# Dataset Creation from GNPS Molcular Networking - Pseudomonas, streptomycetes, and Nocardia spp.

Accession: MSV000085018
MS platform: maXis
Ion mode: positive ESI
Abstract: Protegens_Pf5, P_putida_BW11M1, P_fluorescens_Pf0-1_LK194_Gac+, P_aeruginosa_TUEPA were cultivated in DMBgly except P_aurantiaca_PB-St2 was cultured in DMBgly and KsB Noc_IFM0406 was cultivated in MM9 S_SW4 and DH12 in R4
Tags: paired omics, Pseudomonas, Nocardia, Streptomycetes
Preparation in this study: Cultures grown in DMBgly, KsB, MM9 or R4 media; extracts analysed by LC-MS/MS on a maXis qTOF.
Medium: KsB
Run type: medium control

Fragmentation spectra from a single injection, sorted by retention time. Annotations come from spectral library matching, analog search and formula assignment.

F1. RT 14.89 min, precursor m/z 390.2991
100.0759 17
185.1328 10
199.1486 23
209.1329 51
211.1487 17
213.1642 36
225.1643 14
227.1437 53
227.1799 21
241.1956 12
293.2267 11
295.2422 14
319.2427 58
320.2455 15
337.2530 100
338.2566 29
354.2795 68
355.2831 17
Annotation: Level 3: related to the [M+H-H2O]+ ion of glycocholic acid, CC(CCC(=O)NCC(=O)O)C1CCC2C3C(O)CC4CC(O)CCC4(C)C3CC(O)C12C, with -C2H2O2 (-58.0055 Da). Ion formula C24H40NO3+. The formula is firmer than the structure.
Fragment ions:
  100.0759 C5H10NO+
  185.1328 C14H17+
  199.1486 C15H19+
  209.1329 C16H17+
  211.1487 C16H19+
  213.1642 C16H21+
  227.1799 C17H23+
  241.1956 C18H25+
  293.2267 C22H29+ (loss of C2H11NO3)
  295.2422 C22H31+ (loss of C2H9NO3)
  319.2427 C24H31+ (loss of H9NO3)
  337.2530 C24H33O+ (loss of 2 H2O + NH3)
  354.2795 C24H36NO+ (loss of 2 H2O)

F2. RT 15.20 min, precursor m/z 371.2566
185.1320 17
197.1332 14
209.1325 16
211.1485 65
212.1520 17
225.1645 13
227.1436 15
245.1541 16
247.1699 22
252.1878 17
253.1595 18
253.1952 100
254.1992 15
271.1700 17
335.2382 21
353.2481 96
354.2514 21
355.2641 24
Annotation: Ion formula C24H35O3+; adduct and structure open. Likely class: Steroids and steroid derivatives.
Fragment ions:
  185.1320 C14H17+
  197.1332 C15H17+
  209.1325 C16H17+
  211.1485 C16H19+
  225.1645 C17H21+
  227.1436 C16H19O+
  245.1541 C16H21O2+
  247.1699 C16H23O2+
  252.1878 C19H24+•
  253.1595 C18H21O+
  253.1952 C19H25+
  271.1700 C18H23O2+
  335.2382 C24H31O+ (loss of 2 H2O)
  353.2481 C24H33O2+ (loss of H2O)

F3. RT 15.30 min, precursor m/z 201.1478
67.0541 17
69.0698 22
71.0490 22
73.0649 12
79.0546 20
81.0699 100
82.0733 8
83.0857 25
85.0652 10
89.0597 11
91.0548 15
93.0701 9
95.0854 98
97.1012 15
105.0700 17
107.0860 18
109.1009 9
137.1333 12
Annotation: Level 3: related to the [M+H-H2O]+ ion of Brassylic acid, O=C(O)CCCCCCCCCCCC(=O)O, with -C2H2 (-26.0157 Da). Ion formula C11H21O3+. Treat the relationship as a lead only.
Fragment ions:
  67.0541 C5H7+
  69.0698 C5H9+
  71.0490 C4H7O+
  73.0649 C4H9O+
  79.0546 C6H7+
  81.0699 C6H9+
  83.0857 C6H11+
  85.0652 C5H9O+
  91.0548 C7H7+
  93.0701 C7H9+
  95.0854 C7H11+
  97.1012 C7H13+
  105.0700 C8H9+ (loss of C3H12O3)
  107.0860 C8H11+ (loss of C3H10O3)
  109.1009 C8H13+ (loss of C3H8O3)
  137.1333 C10H17+ (loss of CH2O2 + H2O)

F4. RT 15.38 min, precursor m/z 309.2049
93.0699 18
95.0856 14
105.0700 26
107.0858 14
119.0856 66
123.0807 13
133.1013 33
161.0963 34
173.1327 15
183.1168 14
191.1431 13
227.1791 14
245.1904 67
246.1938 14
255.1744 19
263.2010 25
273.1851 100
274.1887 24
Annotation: Ion formula C18H29O4+; adduct and structure open.
Fragment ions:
  93.0699 C7H9+
  95.0856 C7H11+
  105.0700 C8H9+
  107.0858 C8H11+
  119.0856 C9H11+
  123.0807 C8H11O+
  133.1013 C10H13+
  161.0963 C11H13O+
  173.1327 C13H17+
  191.1431 C13H19O+
  227.1791 C17H23+ (loss of CH6O4)
  245.1904 C17H25O+ (loss of CH2O2 + H2O)
  255.1744 C18H23O+ (loss of 3 H2O)
  263.2010 C17H27O2+ (loss of CH2O2)
  273.1851 C18H25O2+ (loss of 2 H2O)

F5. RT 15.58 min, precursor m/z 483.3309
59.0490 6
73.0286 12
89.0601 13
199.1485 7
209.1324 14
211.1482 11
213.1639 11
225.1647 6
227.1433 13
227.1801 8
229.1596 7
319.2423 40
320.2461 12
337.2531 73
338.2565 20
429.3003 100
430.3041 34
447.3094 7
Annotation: Likely formula C27H46O7 ([M+H]+, ion C27H47O7+). Likely class: Steroids and steroid derivatives.
Fragment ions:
  59.0490 C3H7O+
  73.0286 C3H5O2+
  199.1485 C15H19+
  209.1324 C16H17+
  211.1482 C16H19+
  213.1639 C16H21+
  225.1647 C17H21+
  227.1433 C16H19O+
  227.1801 C17H23+
  229.1596 C16H21O+
  319.2423 C24H31+
  337.2531 C24H33O+
  429.3003 C27H41O4+ (loss of 3 H2O)
  447.3094 C27H43O5+ (loss of 2 H2O)
Possible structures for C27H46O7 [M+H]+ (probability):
  CC(CCC(=O)OCC(O)CO)C1CCC2C3C(O)CC4CC(O)CCC4(C)C3CC(O)C12C (in silico): 0.15
  CC(CCC(=O)OC(CO)CO)C1CCC2C3C(O)CC4CC(O)CCC4(C)C3CC(O)C12C (in silico): 0.05
  none of these: 0.80

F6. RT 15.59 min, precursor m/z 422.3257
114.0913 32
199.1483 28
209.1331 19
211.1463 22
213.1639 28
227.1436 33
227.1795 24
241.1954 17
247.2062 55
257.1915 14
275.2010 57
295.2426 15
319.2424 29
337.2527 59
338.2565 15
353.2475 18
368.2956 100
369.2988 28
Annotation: Ion formula C25H44NO4+; adduct and structure open. Likely class: Steroids and steroid derivatives.
Fragment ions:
  114.0913 C6H12NO+
  199.1483 C15H19+
  209.1331 C16H17+
  213.1639 C16H21+
  227.1436 C16H19O+
  227.1795 C17H23+
  247.2062 C17H27O+
  275.2010 C18H27O2+
  295.2426 C22H31+
  319.2424 C24H31+
  337.2527 C24H33O+ (loss of CH11NO3)
  368.2956 C25H38NO+ (loss of 3 H2O)

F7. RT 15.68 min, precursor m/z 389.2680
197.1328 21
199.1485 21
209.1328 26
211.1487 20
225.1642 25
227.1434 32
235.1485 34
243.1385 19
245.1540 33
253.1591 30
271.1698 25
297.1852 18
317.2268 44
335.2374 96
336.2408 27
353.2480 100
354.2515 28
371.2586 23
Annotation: Ion formula C24H37O4+; adduct and structure open. Likely class: Steroids and steroid derivatives. May be an in-source fragment.
Fragment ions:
  197.1328 C15H17+
  199.1485 C15H19+
  209.1328 C16H17+
  211.1487 C16H19+
  225.1642 C17H21+
  227.1434 C16H19O+
  243.1385 C16H19O2+
  245.1540 C16H21O2+
  271.1698 C18H23O2+
  317.2268 C24H29+ (loss of H8O4)
  335.2374 C24H31O+ (loss of 3 H2O)
  353.2480 C24H33O2+ (loss of 2 H2O)
  371.2586 C24H35O3+ (loss of H2O)

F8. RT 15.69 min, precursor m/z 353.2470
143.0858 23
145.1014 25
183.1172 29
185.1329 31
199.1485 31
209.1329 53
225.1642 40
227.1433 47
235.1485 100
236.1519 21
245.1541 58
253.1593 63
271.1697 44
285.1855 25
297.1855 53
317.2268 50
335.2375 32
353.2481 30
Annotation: Ion formula C24H33O2+; adduct and structure open. Likely class: Steroids and steroid derivatives. May be an in-source fragment. May be an in-source fragment of F7.
Fragment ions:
  143.0858 C11H11+
  145.1014 C11H13+
  183.1172 C14H15+
  185.1329 C14H17+
  199.1485 C15H19+
  209.1329 C16H17+
  225.1642 C17H21+
  227.1433 C16H19O+
  235.1485 C18H19+
  245.1541 C16H21O2+
  253.1593 C18H21O+
  271.1697 C18H23O2+ (loss of C6H10)
  285.1855 C19H25O2+ (loss of C5H8)
  297.1855 C20H25O2+ (loss of C4H8)
  317.2268 C24H29+ (loss of 2 H2O)
  335.2375 C24H31O+ (loss of H2O)
  353.2481 precursor

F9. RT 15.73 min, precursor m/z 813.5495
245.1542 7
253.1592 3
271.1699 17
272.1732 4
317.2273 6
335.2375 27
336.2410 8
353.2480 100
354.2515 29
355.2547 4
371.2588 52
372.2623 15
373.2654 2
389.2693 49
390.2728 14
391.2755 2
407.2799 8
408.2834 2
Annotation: Ion formula C48H77O10+; adduct and structure open. Likely class: Steroids and steroid derivatives.
Fragment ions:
  245.1542 C16H21O2+
  271.1699 C18H23O2+
  317.2273 C24H29+
  335.2375 C24H31O+
  353.2480 C24H33O2+
  371.2588 C24H35O3+
  389.2693 C24H37O4+
  407.2799 C24H39O5+

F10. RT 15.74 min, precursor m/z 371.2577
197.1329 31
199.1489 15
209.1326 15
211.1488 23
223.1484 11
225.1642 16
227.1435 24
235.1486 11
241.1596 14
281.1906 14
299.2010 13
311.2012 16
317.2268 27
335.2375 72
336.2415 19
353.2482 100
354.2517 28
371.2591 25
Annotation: Ion formula C24H35O3+; adduct and structure open. Likely class: Steroids and steroid derivatives. May be an in-source fragment. May be an in-source fragment of F7.
Fragment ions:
  197.1329 C15H17+
  199.1489 C15H19+
  209.1326 C16H17+
  211.1488 C16H19+
  223.1484 C17H19+
  225.1642 C17H21+
  227.1435 C16H19O+
  241.1596 C17H21O+
  281.1906 C20H25O+ (loss of C4H10O2)
  299.2010 C20H27O2+ (loss of C4H8O)
  311.2012 C21H27O2+ (loss of C3H8O)
  317.2268 C24H29+ (loss of 3 H2O)
  335.2375 C24H31O+ (loss of 2 H2O)
  353.2482 C24H33O2+ (loss of H2O)
  371.2591 precursor

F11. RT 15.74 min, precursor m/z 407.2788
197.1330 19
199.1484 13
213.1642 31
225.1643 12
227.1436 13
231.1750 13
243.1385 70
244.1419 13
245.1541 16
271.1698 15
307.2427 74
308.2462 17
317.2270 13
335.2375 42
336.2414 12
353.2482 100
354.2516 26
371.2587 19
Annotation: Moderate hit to 3-alpha-7-beta-12-keto, CC(CCC(=O)O)C1CCC2C3C(O)CC4CC(O)CCC4(C)C3CC(=O)C12C; C24H38O5 as [M+H]+. The formula is firmer than the structure.
Fragment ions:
  197.1330 C15H17+
  199.1484 C15H19+
  213.1642 C16H21+
  231.1750 C16H23O+
  245.1541 C16H21O2+
  307.2427 C23H31+
  317.2270 C24H29+ (loss of H10O5)
  335.2375 C24H31O+ (loss of H8O4)
  353.2482 C24H33O2+ (loss of 3 H2O)
  371.2587 C24H35O3+ (loss of 2 H2O)

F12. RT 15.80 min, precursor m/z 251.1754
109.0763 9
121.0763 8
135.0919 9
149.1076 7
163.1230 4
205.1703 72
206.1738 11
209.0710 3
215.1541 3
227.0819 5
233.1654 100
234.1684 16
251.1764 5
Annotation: Likely formula C14H22N2O2 ([M+H]+, ion C14H23N2O2+).
Fragment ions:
  109.0763 C6H9N2+
  121.0763 C7H9N2+
  135.0919 C8H11N2+
  149.1076 C9H13N2+
  205.1703 C13H21N2+ (loss of CH2O2)
  233.1654 C14H21N2O+ (loss of H2O)
  251.1764 precursor

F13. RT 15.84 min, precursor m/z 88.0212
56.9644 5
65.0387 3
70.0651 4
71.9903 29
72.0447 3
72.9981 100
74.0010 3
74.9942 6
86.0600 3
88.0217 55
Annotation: Likely formula C3H5NS ([M+H]+, ion C3H6NS+).
Fragment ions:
  71.9903 C2H2NS+ (loss of CH4)
  88.0217 precursor
Possible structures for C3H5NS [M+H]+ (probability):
  (methylthio)acetonitrile, CSCC#N: 0.31
  none of these: 0.69

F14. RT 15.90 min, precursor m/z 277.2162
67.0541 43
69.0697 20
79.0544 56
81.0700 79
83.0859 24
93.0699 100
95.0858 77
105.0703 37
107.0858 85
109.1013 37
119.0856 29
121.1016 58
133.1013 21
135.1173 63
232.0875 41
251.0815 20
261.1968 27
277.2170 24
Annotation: Ion formula C18H29O2+; adduct and structure open.
Fragment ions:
  67.0541 C5H7+
  69.0697 C5H9+
  79.0544 C6H7+
  81.0700 C6H9+
  83.0859 C6H11+
  93.0699 C7H9+
  95.0858 C7H11+
  105.0703 C8H9+
  107.0858 C8H11+
  109.1013 C8H13+
  119.0856 C9H11+
  121.1016 C9H13+
  133.1013 C10H13+
  135.1173 C10H15+
  277.2170 precursor

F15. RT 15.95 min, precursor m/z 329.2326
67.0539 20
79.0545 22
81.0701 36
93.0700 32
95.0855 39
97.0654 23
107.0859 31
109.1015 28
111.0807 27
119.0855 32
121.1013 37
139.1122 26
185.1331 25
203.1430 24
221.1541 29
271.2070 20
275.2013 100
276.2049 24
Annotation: Ion formula C18H33O5+; adduct and structure open.
Fragment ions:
  67.0539 C5H7+
  79.0545 C6H7+
  81.0701 C6H9+
  93.0700 C7H9+
  95.0855 C7H11+
  97.0654 C6H9O+
  107.0859 C8H11+
  109.1015 C8H13+
  111.0807 C7H11O+
  119.0855 C9H11+
  121.1013 C9H13+
  139.1122 C9H15O+
  275.2013 C18H27O2+ (loss of 3 H2O)

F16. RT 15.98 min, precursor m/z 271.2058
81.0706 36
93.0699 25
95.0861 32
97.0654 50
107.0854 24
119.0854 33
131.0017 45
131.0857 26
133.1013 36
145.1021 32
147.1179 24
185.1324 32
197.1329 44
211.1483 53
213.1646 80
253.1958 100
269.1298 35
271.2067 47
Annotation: Ion formula C19H27O+; adduct and structure open. Likely class: Steroids and steroid derivatives.
Fragment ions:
  81.0706 C6H9+
  93.0699 C7H9+
  95.0861 C7H11+
  97.0654 C6H9O+
  107.0854 C8H11+
  119.0854 C9H11+
  131.0857 C10H11+
  133.1013 C10H13+
  145.1021 C11H13+
  147.1179 C11H15+
  185.1324 C14H17+ (loss of C5H10O)
  197.1329 C15H17+ (loss of C4H10O)
  211.1483 C16H19+ (loss of C3H8O)
  213.1646 C16H21+ (loss of C3H6O)
  253.1958 C19H25+ (loss of H2O)
  271.2067 precursor

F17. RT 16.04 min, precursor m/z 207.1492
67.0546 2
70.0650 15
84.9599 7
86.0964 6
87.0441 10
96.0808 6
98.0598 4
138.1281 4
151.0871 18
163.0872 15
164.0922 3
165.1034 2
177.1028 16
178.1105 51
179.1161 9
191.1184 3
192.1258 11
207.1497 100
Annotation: Ion formula C12H19N2O+; adduct and structure open.
Fragment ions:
  67.0546 C5H7+
  70.0650 C4H8N+
  86.0964 C5H12N+
  96.0808 C6H10N+
  98.0598 C5H8NO+
  138.1281 C9H16N+ (loss of C3H3NO)
  151.0871 C8H11N2O+ (loss of C4H8)
  163.0872 C9H11N2O+ (loss of C3H8)
  165.1034 C9H13N2O+ (loss of C3H6)
  177.1028 C10H13N2O+ (loss of C2H6)
  178.1105 C10H14N2O+•
  191.1184 C11H15N2O+ (loss of CH4)
  192.1258 C11H16N2O+•
  207.1497 precursor

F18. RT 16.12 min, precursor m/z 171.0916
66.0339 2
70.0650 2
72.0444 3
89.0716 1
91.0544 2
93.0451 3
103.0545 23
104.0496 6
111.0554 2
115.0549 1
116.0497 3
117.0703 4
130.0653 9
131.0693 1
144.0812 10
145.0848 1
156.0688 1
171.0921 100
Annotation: Ion formula C11H11N2+; adduct and structure open. Likely class: Diazines.
Fragment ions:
  66.0339 C4H4N+
  91.0544 C7H7+ (loss of C4H4N2)
  93.0451 C5H5N2+ (loss of C6H6)
  103.0545 C8H7+ (loss of C3H4N2)
  104.0496 C7H6N+ (loss of C4H5N)
  115.0549 C9H7+ (loss of C2H4N2)
  116.0497 C8H6N+ (loss of C3H5N)
  117.0703 C9H9+ (loss of C2H2N2)
  130.0653 C9H8N+ (loss of C2H3N)
  144.0812 C10H10N+ (loss of HCN)
  171.0921 precursor

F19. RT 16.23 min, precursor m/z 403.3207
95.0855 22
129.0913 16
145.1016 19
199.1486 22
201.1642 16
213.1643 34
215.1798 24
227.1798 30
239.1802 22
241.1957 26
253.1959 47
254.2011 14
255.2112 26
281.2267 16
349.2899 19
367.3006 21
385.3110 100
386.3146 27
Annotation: Ion formula C26H43O3+; adduct and structure open. Likely class: Steroids and steroid derivatives.
Fragment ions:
  95.0855 C7H11+
  129.0913 C7H13O2+
  145.1016 C11H13+
  199.1486 C15H19+
  201.1642 C15H21+
  213.1643 C16H21+
  215.1798 C16H23+
  227.1798 C17H23+
  241.1957 C18H25+
  255.2112 C19H27+
  349.2899 C26H37+ (loss of 3 H2O)
  367.3006 C26H39O+ (loss of 2 H2O)
  385.3110 C26H41O2+ (loss of H2O)

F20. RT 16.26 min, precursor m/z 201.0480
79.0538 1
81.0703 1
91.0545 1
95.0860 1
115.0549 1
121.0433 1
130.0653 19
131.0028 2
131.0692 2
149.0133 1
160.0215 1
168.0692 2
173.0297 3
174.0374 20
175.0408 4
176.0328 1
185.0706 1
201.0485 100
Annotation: Likely formula C11H8N2S ([M+H]+, ion C11H9N2S+).
Fragment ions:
  91.0545 C7H7+
  115.0549 C9H7+ (loss of C2H2N2S)
  130.0653 C9H8N+ (loss of C2HNS)
  160.0215 C9H6NS+ (loss of C2H3N)
  168.0692 C11H8N2+•
  173.0297 C10H7NS+•
  174.0374 C10H8NS+ (loss of HCN)
  201.0485 precursor
Possible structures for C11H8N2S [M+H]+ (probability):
  5-(1H-indol-3-yl)-1,3-thiazole, c1ccc2c(-c3cncs3)c[nH]c2c1: 0.12
  5-(1H-indol-2-yl)-1,3-thiazole, c1ccc2[nH]c(-c3cncs3)cc2c1: 0.04
  none of these: 0.84

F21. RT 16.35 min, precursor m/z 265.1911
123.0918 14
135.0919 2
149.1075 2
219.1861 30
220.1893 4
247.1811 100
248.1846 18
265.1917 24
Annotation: Ion formula C15H25N2O2+; adduct and structure open.
Fragment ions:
  123.0918 C7H11N2+
  219.1861 C14H23N2+ (loss of CH2O2)
  247.1811 C15H23N2O+ (loss of H2O)
  265.1917 precursor

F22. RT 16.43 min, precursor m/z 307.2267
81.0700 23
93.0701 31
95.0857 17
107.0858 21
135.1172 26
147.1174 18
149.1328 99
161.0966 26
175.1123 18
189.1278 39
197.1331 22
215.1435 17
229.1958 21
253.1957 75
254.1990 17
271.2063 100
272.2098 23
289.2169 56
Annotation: Likely formula C19H30O3 ([M+H]+, ion C19H31O3+).
Fragment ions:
  81.0700 C6H9+
  93.0701 C7H9+
  95.0857 C7H11+
  107.0858 C8H11+
  135.1172 C10H15+
  147.1174 C11H15+
  149.1328 C11H17+
  161.0966 C11H13O+
  175.1123 C12H15O+
  189.1278 C13H17O+
  229.1958 C17H25+ (loss of C2H6O3)
  253.1957 C19H25+ (loss of 3 H2O)
  271.2063 C19H27O+ (loss of 2 H2O)
  289.2169 C19H29O2+ (loss of H2O)

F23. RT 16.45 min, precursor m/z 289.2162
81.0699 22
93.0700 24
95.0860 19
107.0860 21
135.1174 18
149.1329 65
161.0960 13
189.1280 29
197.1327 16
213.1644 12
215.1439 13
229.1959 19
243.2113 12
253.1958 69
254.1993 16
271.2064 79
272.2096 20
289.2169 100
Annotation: Ion formula C19H29O2+; adduct and structure open. Possibly an in-source product of F22.
Fragment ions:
  81.0699 C6H9+
  93.0700 C7H9+
  95.0860 C7H11+
  107.0860 C8H11+
  135.1174 C10H15+
  149.1329 C11H17+
  161.0960 C11H13O+
  189.1280 C13H17O+
  213.1644 C16H21+ (loss of C3H8O2)
  215.1439 C15H19O+ (loss of C4H10O)
  229.1959 C17H25+ (loss of C2H4O2)
  243.2113 C18H27+ (loss of CH2O2)
  253.1958 C19H25+ (loss of 2 H2O)
  271.2064 C19H27O+ (loss of H2O)
  289.2169 precursor

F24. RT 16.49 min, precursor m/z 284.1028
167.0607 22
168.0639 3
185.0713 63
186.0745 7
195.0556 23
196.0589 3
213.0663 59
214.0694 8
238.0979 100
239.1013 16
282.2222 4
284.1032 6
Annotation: Likely formula C15H13N3O3 ([M+H]+, ion C15H14N3O3+).
Fragment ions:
  167.0607 C11H7N2+
  185.0713 C11H9N2O+ (loss of C4H5NO2)
  195.0556 C12H7N2O+ (loss of C3H7NO2)
  213.0663 C12H9N2O2+ (loss of C3H5NO)
  238.0979 C14H12N3O+ (loss of CH2O2)
  284.1032 precursor
Possible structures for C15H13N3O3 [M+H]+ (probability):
  2-(9H-pyrido[3,4-b]indole-3-carbonylamino)propanoic acid, CC(NC(=O)c1cc2c(cn1)[nH]c1ccccc12)C(=O)O: 0.29
  CC(NC(=O)c1nccc2c1[nH]c1ccccc12)C(=O)O (in silico): 0.15
  none of these: 0.56

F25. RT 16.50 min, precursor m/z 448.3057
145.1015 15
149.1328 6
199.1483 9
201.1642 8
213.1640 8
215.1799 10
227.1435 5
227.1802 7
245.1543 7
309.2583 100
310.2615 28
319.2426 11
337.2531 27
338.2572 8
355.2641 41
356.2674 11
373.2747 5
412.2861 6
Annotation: Ion formula C26H42NO5+; adduct and structure open. Likely class: Steroids and steroid derivatives.
Fragment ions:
  145.1015 C11H13+
  149.1328 C11H17+
  199.1483 C15H19+
  201.1642 C15H21+
  213.1640 C16H21+
  215.1799 C16H23+
  227.1435 C16H19O+
  227.1802 C17H23+
  245.1543 C16H21O2+
  309.2583 C23H33+
  319.2426 C24H31+
  337.2531 C24H33O+
  355.2641 C24H35O2+ (loss of C2H7NO3)
  373.2747 C24H37O3+ (loss of C2H5NO2)
  412.2861 C26H38NO3+ (loss of 2 H2O)

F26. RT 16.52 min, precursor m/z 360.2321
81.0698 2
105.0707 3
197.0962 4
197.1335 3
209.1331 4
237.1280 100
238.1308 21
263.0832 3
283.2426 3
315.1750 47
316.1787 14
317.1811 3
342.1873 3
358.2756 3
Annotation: Level 4: C25H30NO+.
Fragment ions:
  209.1331 C16H17+
  237.1280 C17H17O+
  315.1750 C23H23O+ (loss of C2H7N)

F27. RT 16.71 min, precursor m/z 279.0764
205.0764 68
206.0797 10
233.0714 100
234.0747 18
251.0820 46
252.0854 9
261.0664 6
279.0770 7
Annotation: Likely formula C16H10N2O3 ([M+H]+, ion C16H11N2O3+).
Fragment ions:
  205.0764 C14H9N2+ (loss of C2H2O3)
  233.0714 C15H9N2O+ (loss of CH2O2)
  251.0820 C15H11N2O2+ (loss of CO)
  261.0664 C16H9N2O2+ (loss of H2O)
  279.0770 precursor
Possible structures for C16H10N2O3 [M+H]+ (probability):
  1-(furan-3-yl)-9H-pyrido[3,4-b]indole-3-carboxylic acid, O=C(O)c1cc2c([nH]c3ccccc32)c(-c2ccoc2)n1: 0.17
  Dehydroxymethylflazine, O=C(O)c1cc2c([nH]c3ccccc32)c(-c2ccco2)n1: 0.15
  none of these: 0.68

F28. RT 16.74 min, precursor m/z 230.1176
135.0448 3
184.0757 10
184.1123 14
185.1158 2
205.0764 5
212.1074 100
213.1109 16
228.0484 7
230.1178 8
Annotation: Ion formula C14H16NO2+; adduct and structure open.
Fragment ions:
  184.0757 C12H10NO+ (loss of C2H6O)
  184.1123 C13H14N+ (loss of CH2O2)
  212.1074 C14H14NO+ (loss of H2O)
  230.1178 precursor

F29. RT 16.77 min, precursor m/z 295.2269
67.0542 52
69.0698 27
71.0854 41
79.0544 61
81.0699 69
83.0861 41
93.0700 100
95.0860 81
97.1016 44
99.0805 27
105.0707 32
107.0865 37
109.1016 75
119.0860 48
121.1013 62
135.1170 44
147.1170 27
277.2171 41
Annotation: Ion formula C18H31O3+; adduct and structure open.
Fragment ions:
  67.0542 C5H7+
  69.0698 C5H9+
  71.0854 C5H11+
  79.0544 C6H7+
  81.0699 C6H9+
  83.0861 C6H11+
  93.0700 C7H9+
  95.0860 C7H11+
  97.1016 C7H13+
  99.0805 C6H11O+
  105.0707 C8H9+
  107.0865 C8H11+
  109.1016 C8H13+
  119.0860 C9H11+
  121.1013 C9H13+
  135.1170 C10H15+
  147.1170 C11H15+
  277.2171 C18H29O2+ (loss of H2O)
